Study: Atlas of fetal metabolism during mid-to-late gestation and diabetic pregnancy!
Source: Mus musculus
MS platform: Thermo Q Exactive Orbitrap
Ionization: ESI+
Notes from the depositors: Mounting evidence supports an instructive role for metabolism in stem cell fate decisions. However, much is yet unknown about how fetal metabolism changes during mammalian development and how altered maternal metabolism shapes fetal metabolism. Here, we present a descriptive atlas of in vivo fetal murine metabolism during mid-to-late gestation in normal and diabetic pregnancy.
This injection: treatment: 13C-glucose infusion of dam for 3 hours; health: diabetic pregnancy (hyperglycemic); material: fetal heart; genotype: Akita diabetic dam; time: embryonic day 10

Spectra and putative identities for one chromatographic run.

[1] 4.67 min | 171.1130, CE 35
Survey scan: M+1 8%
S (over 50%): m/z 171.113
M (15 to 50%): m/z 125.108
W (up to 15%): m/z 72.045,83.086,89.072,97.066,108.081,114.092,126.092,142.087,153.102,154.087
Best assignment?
The ion is C8H15N2O2+. Estimated probability 0.99.
Structure candidates for C8H14N2O2 [M+H]+, most likely first: 0.10 1,5-diazecane-2,6-dione, O=C1CCCCNC(=O)CCN1; 0.90 not listed

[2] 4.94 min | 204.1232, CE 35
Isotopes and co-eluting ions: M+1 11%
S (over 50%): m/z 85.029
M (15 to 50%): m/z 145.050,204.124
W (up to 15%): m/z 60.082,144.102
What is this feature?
The ion is C9H18NO4+. Class: Carboxylic acids and derivatives. Estimated probability 1.00.

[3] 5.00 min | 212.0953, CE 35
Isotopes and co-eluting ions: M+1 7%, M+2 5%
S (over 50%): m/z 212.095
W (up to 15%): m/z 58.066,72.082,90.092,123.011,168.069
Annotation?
The ion is C7H18NO4S+. Class: Organic sulfonic acids and derivatives. Estimated probability 1.00.

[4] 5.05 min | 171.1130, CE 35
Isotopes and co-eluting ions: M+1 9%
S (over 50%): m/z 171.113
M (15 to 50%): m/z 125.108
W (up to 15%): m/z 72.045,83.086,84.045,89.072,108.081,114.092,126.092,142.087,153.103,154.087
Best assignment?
The ion is C8H15N2O2+. Estimated probability 0.99.
Structure candidates for C8H14N2O2 [M+H]+, most likely first: 0.10 1,5-diazecane-2,6-dione, O=C1CCCCNC(=O)CCN1; 0.90 not listed

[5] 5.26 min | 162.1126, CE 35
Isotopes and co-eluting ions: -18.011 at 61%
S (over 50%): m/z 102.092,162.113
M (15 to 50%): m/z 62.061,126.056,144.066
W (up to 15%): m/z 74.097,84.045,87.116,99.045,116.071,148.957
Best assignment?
The ion is C7H16NO3+. Estimated probability 0.98.

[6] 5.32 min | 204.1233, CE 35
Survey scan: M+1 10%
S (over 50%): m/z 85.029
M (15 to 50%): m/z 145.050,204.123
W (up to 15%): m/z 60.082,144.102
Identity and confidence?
The ion is C9H18NO4+. Class: Carboxylic acids and derivatives. Estimated probability 1.00.

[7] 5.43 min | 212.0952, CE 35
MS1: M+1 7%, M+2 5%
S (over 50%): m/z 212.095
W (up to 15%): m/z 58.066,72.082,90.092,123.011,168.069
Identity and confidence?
The ion is C7H18NO4S+. Class: Organic sulfonic acids and derivatives. Estimated probability 1.00.

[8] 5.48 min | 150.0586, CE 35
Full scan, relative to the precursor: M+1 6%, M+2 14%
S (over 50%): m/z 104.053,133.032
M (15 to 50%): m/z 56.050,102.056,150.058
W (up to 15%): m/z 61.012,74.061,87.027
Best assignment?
Methionine, C5H11NO2S, [M+H]+, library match (level 2). SMILES CSCCC(N)C(=O)O

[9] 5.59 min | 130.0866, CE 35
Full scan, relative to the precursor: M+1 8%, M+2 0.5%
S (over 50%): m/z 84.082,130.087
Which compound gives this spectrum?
Ion C6H12NO2+, likely [M+H]+ of C6H11NO2; structure open. Class: Carboxylic acids and derivatives. Estimated probability 0.98.
Structure candidates for C6H11NO2 [M+H]+, most likely first: 0.31 Pipecolic acid, O=C(O)C1CCCCN1; 0.69 not listed

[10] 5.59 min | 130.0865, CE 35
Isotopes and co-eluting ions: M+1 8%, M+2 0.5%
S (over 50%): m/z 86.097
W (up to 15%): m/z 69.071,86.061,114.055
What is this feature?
The ion is C6H12NO2+. Estimated probability 1.00.

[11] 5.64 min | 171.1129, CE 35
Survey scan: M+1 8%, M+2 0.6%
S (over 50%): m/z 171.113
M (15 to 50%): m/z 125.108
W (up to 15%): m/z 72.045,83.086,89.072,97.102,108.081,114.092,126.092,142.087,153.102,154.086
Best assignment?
The ion is C8H15N2O2+. Estimated probability 0.99.
Structure candidates for C8H14N2O2 [M+H]+, most likely first: 0.10 1,5-diazecane-2,6-dione, O=C1CCCCNC(=O)CCN1; 0.90 not listed

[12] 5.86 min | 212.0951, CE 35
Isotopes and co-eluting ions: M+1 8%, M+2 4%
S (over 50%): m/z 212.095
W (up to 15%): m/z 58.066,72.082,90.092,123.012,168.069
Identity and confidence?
The ion is C7H18NO4S+. Class: Organic sulfonic acids and derivatives. Estimated probability 1.00.

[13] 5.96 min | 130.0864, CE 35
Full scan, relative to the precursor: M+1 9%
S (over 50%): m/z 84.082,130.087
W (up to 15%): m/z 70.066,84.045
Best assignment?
Ion C6H12NO2+, likely [M+H]+ of C6H11NO2; structure open. Class: Carboxylic acids and derivatives. Estimated probability 0.98.
Structure candidates for C6H11NO2 [M+H]+, most likely first: 0.31 Pipecolic acid, O=C(O)C1CCCCN1; 0.69 not listed

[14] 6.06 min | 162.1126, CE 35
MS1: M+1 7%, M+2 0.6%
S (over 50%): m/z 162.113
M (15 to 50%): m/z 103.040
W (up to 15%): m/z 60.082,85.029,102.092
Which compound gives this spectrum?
The ion is C7H16NO3+. Estimated probability 1.00.

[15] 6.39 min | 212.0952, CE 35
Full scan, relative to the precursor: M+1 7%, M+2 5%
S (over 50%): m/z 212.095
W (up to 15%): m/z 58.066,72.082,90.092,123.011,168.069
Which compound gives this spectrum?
The ion is C7H18NO4S+. Class: Organic sulfonic acids and derivatives. Estimated probability 1.00.

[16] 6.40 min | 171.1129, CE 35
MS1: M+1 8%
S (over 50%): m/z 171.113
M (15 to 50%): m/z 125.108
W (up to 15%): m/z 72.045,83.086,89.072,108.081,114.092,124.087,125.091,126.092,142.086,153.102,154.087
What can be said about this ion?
The ion is C8H15N2O2+. Estimated probability 0.99.
Structure candidates for C8H14N2O2 [M+H]+, most likely first: 0.10 1,5-diazecane-2,6-dione, O=C1CCCCNC(=O)CCN1; 0.90 not listed

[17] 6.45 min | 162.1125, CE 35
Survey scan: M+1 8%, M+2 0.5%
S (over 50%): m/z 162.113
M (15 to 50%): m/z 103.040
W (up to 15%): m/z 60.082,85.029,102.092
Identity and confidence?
The ion is C7H16NO3+. Estimated probability 1.00.

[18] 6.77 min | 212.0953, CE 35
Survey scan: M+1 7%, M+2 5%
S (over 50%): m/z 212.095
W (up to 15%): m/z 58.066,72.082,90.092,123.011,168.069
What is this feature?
The ion is C7H18NO4S+. Class: Organic sulfonic acids and derivatives. Estimated probability 1.00.
